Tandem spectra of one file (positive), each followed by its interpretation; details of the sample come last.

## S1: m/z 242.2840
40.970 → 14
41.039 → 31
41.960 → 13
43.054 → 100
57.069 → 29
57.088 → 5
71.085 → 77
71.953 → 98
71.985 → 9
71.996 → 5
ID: The ion is C16H36N+. Class: Organonitrogen compounds. (p = 1.00). Observed at 303 s.
Annotated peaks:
- m/z 41.039 C3H5+
- m/z 43.054 C3H7+
- m/z 57.069 C4H9+
- m/z 71.085 C5H11+

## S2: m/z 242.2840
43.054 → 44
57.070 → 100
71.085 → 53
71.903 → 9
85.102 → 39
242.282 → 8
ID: The ion is C16H36N+. Class: Organonitrogen compounds. (p = 1.00). Observed at 306 s.
Annotated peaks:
- m/z 43.054 C3H7+
- m/z 57.070 C4H9+
- m/z 71.085 C5H11+
- m/z 85.102 C6H13+
- m/z 242.282 precursor

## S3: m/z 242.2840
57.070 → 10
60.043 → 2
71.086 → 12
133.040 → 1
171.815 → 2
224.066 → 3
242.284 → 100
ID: The ion is C16H36N+. Class: Organonitrogen compounds. (p = 1.00). Observed at 317 s.
Annotated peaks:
- m/z 57.070 C4H9+
- m/z 71.086 C5H11+
- m/z 242.284 precursor

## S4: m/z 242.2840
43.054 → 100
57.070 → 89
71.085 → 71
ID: The ion is C16H36N+. Class: Organonitrogen compounds. (p = 1.00). Observed at 314 s.
Annotated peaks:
- m/z 43.054 C3H7+
- m/z 57.070 C4H9+
- m/z 71.085 C5H11+

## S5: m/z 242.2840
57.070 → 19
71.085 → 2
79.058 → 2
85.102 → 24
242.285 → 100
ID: The ion is C16H36N+. Class: Organonitrogen compounds. (p = 1.00). Observed at 309 s.
Annotated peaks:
- m/z 57.070 C4H9+
- m/z 71.085 C5H11+
- m/z 85.102 C6H13+
- m/z 242.285 precursor

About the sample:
Organism: Thapsia garganica
Preparation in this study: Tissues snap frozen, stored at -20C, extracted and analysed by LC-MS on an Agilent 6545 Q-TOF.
Data set: Thapsia Chemical Defense
